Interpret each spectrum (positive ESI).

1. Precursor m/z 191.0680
91.0536;529 (C7H7+)
102.0460;216 (C8H6+•)
115.0542;573 (C9H7+ loss of C2H4O3)
117.0703;214 (C9H9+ loss of C2H2O3)
121.0651;483 (C8H9O+ loss of C3H2O2)
144.0563;122 (C10H8O+•)
145.0655;240 (C10H9O+ loss of CH2O2)
147.0432;413 (C9H7O2+ loss of C2H4O)
149.0589;117 (C9H9O2+ loss of C2H2O)
161.0615;137
163.0768;339
173.0584;160 (C11H9O2+ loss of H2O)
176.0464;623 (C10H8O3+•)
191.0694;1000 (C11H11O3+ (precursor))
Result: Composition C11H11O3+; not identified further. Observed at 7.2 min.

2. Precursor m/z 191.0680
77.0378;203 (C6H5+)
91.0541;398 (C7H7+)
102.0460;302 (C8H6+•)
105.0440;137
115.0536;425 (C9H7+ loss of C2H4O3)
121.0647;662 (C8H9O+ loss of C3H2O2)
145.0642;344 (C10H9O+ loss of CH2O2)
147.0436;315 (C9H7O2+ loss of C2H4O)
149.0588;190 (C9H9O2+ loss of C2H2O)
161.0583;188 (C10H9O2+ loss of CH2O)
163.0739;352 (C10H11O2+ loss of CO)
173.0585;149 (C11H9O2+ loss of H2O)
176.0462;776 (C10H8O3+•)
191.0694;1000 (C11H11O3+ (precursor))
Result: C11H11O3+; most likely C11H10O3 as [M+H]+. No structure assigned. Observed at 7.2 min.

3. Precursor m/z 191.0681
77.0384;115 (C6H5+)
91.0540;156 (C7H7+)
102.0459;242 (C8H6+•)
105.0439;128
115.0538;377 (C9H7+ loss of C2H4O3)
116.0599;124
121.0645;428 (C8H9O+ loss of C3H2O2)
135.0799;113 (C9H11O+ loss of C2O2)
145.0643;252 (C10H9O+ loss of CH2O2)
147.0446;199 (C9H7O2+ loss of C2H4O)
163.0739;291 (C10H11O2+ loss of CO)
173.0566;139
176.0461;601 (C10H8O3+•)
191.0689;1000 (C11H11O3+ (precursor))
Result: Composition C11H11O3+; not identified further. Observed at 7.2 min.

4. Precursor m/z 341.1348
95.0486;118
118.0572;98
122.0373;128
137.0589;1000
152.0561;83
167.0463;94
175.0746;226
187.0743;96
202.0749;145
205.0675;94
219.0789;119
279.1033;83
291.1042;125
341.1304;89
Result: Unknown. Observed at 7.5 min.

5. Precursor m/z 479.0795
85.0284;146 (C4H5O2+)
101.0246;74
113.0226;86 (C5H5O3+)
159.0335;96
192.1635;89
195.0325;54
257.0430;165 (C14H9O5+)
275.0542;79
285.0373;230 (C15H9O6+)
303.0501;1000 (C15H11O7+)
304.0521;178
305.0558;96
317.0682;59
318.0710;91
Result: Level 3: C21H18O13 | [M+H]+ | Quercetin-3-O-glucuronide or isomer | c1(O)cc(-c2oc3cc(O)cc(O)c3c(=O)c2OC2OC(C(=O)O)C(O)C(O)C2O)ccc1O. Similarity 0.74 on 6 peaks. Observed at 7.9 min.

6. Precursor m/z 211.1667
57.0701;155 (C4H9+)
65.0387;205 (C5H5+)
69.0351;322
69.0693;207 (C5H9+)
79.0539;190 (C6H7+)
83.0851;246 (C6H11+)
95.0847;242 (C7H11+)
105.0689;215 (C8H9+)
107.0843;159 (C8H11+)
109.1016;1000 (C8H13+)
119.0862;280
123.0806;288 (C8H11O+ loss of C5H12O)
133.1017;205 (C10H13+ loss of C3H10O2)
135.1159;637 (C10H15+ loss of C3H8O2)
Result: C13H23O2+; most likely C13H22O2 as [M+H]+. No structure assigned. Observed at 8.0 min.

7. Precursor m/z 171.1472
46.0650;1000 (C2H8N+)
55.0544;402 (C4H7+)
67.0541;78 (C5H7+)
71.9304;87
72.0443;425 (C3H6NO+ loss of C6H13N)
83.0842;62 (C6H11+ loss of C3H8N2O)
89.0377;84 (C7H5+ loss of C2H14N2O)
89.0698;486 (C3H9N2O+ loss of C6H10)
112.9559;203
124.9994;103
130.9685;71
148.9743;68
Result: C9H19N2O+; most likely C9H18N2O as [M+H]+. No structure assigned. Observed at 8.9 min.
Candidates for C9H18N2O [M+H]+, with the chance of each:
3-Cyclohexyl-1,1-dimethylurea, CN(C)C(=O)NC1CCCCC1: 0.38
something else: 0.62

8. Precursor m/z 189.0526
65.0377;104 (C5H5+)
89.0389;431 (C7H5+)
91.0555;114
102.0467;220 (C8H6+•)
105.0706;163 (C8H9+ loss of C3O3)
115.0537;742 (C9H7+ loss of C2H2O3)
121.0278;937 (C7H5O2+ loss of C4H4O)
133.0637;166 (C9H9O+ loss of C2O2)
147.0434;127 (C9H7O2+ loss of C2H2O)
161.0594;1000 (C10H9O2+ loss of CO)
162.0619;229
172.0576;124
176.0470;231 (C10H8O3+•)
189.0545;981 (C11H9O3+ (precursor))
Result: Composition C11H9O3+; not identified further. Observed at 8.9 min.

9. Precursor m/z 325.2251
48.0617;101
58.0644;120 (C3H8N+)
84.0801;209 (C5H10N+)
86.0969;1000 (C5H12N+)
87.1070;123
91.0532;938 (C7H7+ benzyl/tropylium)
92.0585;88
120.0813;113
218.9707;49
233.1648;400 (C14H21N2O+ loss of C7H8)
250.9993;93
308.2659;64
325.2249;302 (C21H29N2O+ (precursor))
Result: Denatonium, C21H29N2O, [M]+, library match (level 2). SMILES CC[N+](CC)(CC(=O)Nc1c(C)cccc1C)Cc1ccccc1 A positional isomer or stereoisomer could give the same spectrum. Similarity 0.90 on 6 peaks. Observed at 9.0 min.

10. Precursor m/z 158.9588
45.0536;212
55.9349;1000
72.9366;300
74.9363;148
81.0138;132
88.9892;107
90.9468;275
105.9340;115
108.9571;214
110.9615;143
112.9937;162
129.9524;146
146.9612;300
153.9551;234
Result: No confident match or formula. Observed at 14.8 min.

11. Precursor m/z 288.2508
57.0692;44 (C4H9+)
70.0680;109
71.0891;67
85.0988;50
88.0753;466 (C4H10NO+)
95.0856;37 (C7H11+)
106.0853;1000 (C4H12NO2+)
106.1178;70
137.0240;53
192.1826;54
227.2011;80 (C14H27O2+ loss of C2H7NO)
241.9769;54
270.2340;53
Result: Putatively Lauryl diethanolamide (C16H33NO3, [M+H]+): C(CCC)CCCCCCCC(=O)N(CCO)CCO The spectrum does not place double bonds or branches. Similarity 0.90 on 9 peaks. Observed at 16.1 min.

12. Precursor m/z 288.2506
45.0344;76
57.0690;100 (C4H9+)
70.0645;175 (C4H8N+)
71.0848;45 (C5H11+)
85.0632;38
88.0751;552 (C4H10NO+)
89.0786;39
93.0674;34
96.0895;33
106.0861;1000 (C4H12NO2+)
109.1021;35 (C8H13+)
126.0903;35
227.2009;164 (C14H27O2+ loss of C2H7NO)
263.9013;36
Result: Neutral formula C16H33NO3 ([M+H]+); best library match Lauryl diethanolamide, SMILES CCCCCCCCCCCC(=O)N(CCO)CCO. Chain isomers are possible. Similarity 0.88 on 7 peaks. Observed at 16.1 min.

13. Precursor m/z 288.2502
45.0325;43 (C2H5O+)
57.0698;219 (C4H9+)
71.0848;31
81.0692;35
85.1040;37
88.0757;584 (C4H10NO+)
89.0773;79
95.0863;52 (C7H11+)
106.0862;1000 (C4H12NO2+)
123.0788;36
227.2022;49
228.2006;41
235.1268;39
270.2415;117 (C16H32NO2+ loss of H2O)
Result: [M+H]+ of C16H33NO3: Lauryl diethanolamide, CCCCCCCCCCCC(=O)N(CCO)CCO, or an isomer much like it. Likely class: Fatty Acyls. Observed at 16.1 min.
Candidates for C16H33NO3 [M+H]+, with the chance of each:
Lauryl diethanolamide, CCCCCCCCCCCC(=O)N(CCO)CCO: 0.15
something else: 0.85

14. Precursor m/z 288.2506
55.0543;69
57.0708;94 (C4H9+)
70.0668;150
79.0538;39
85.1006;52 (C6H13+)
88.0760;1000 (C4H10NO+)
89.0789;82
106.0868;939 (C4H12NO2+)
107.0898;87
108.0951;44
125.0233;50
178.9944;84
208.8850;38
227.2003;190 (C14H27O2+ loss of C2H7NO)
Result: Level 3: C16H33NO3 | [M+H]+ | Lauryl diethanolamide or isomer | CCCCCCCCCCCC(=O)N(CCO)CCO Chain, branch and double-bond positions are not determined. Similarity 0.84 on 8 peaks. Observed at 16.1 min.

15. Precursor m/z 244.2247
57.0701;750 (C4H9+)
62.0603;1000 (C2H8NO+)
63.0627;66
67.0554;85
71.0854;162 (C5H11+)
79.0541;85 (C6H7+)
85.1010;51 (C6H13+)
95.0843;139 (C7H11+)
109.0986;98
127.1127;62 (C8H15O+)
226.2084;47
227.2019;100 (C14H27O2+ loss of NH3)
Result: N-acylethanolamine; NAE 12:0; C14H29NO2; [M+H]+. Observed at 16.5 min.

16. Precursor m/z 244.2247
55.0547;54 (C4H7+)
57.0714;314
62.0603;1000 (C2H8NO+)
67.0622;72
71.0852;309 (C5H11+)
85.1003;294 (C6H13+)
95.0831;81
109.1007;87 (C8H13+)
160.9339;79
183.1725;92 (C12H23O+ loss of C2H7NO)
203.9004;74
211.9338;69
226.2176;155 (C14H28NO+ loss of H2O)
228.2089;74
Result: Level 3: NAE 12:0 | C14H29NO2 | [M+H]+. Observed at 16.5 min.

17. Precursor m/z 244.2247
51.9934;71
55.0551;39 (C4H7+)
57.0709;279 (C4H9+)
58.0729;36
61.9974;47
62.0602;1000 (C2H8NO+)
67.0577;44
71.0861;55 (C5H11+)
72.0883;44
83.0871;48
95.0846;64 (C7H11+)
173.9646;35
226.2161;116 (C14H28NO+ loss of H2O)
227.2022;83
Result: Neutral formula C14H29NO2 ([M+H]+); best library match N-lauroylethanolamine, SMILES CCCCCCCCCCCC(=O)NCCO. The spectrum does not place double bonds or branches. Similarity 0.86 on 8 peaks. Observed at 16.5 min.

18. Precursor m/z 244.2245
57.0700;262 (C4H9+)
62.0605;1000 (C2H8NO+)
71.0856;93 (C5H11+)
81.0713;43
85.1013;128 (C6H13+)
Result: [M+H]+ of C14H29NO2: N-lauroylethanolamine, CCCCCCCCCCCC(=O)NCCO, or an isomer much like it. Likely class: Organonitrogen compounds. Observed at 16.5 min.
Candidates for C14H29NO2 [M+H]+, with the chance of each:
N-lauroylethanolamine, CCCCCCCCCCCC(=O)NCCO: 0.91
something else: 0.09

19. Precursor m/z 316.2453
70.0657;72 (C4H8N+)
71.0686;68
88.0737;182
106.0861;255 (C4H12NO2+)
109.0993;68
116.0696;1000 (C5H10NO2+)
116.9709;57
117.0691;102 (C9H9+)
134.0805;384 (C5H12NO3+)
135.0847;119
176.8425;59
238.8298;66
242.9285;85
Result: Composition C17H34NO4+; not identified further. Observed at 18.7 min.

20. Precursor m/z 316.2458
45.0331;52 (C2H5O+)
55.0536;40 (C4H7+)
57.0705;77 (C4H9+)
70.0640;70 (C4H8N+)
72.0436;35
88.0764;52 (C4H10NO+)
100.0794;31
106.0852;167 (C4H12NO2+)
116.0706;1000 (C5H10NO2+)
117.0729;102
121.1017;34
133.9916;62
134.0807;342 (C5H12NO3+)
Result: Composition C17H34NO4+; not identified further. Observed at 18.7 min.

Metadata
Organism: Nepenthes x ventrata
MS platform: Bruker Daltonics maXis series
Study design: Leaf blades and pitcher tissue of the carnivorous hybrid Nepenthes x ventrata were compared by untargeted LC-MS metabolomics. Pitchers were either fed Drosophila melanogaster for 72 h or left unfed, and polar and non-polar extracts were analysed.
Time: 72 h
Material: leaf blade
Treatment: untreated (no prey)
Extract: polar (methanol buffer)
Method: diluted 1:10 injection, positive mode
Title: MetaboLights MTBLS1783 - GNPS Metabolomics Analysis Reveals Tissue-Specific Metabolite Compositions in Leaf Blade and Traps of Carnivorous Nepenthes Plants.
Keywords: GNPS Metabolomics MetaboLights
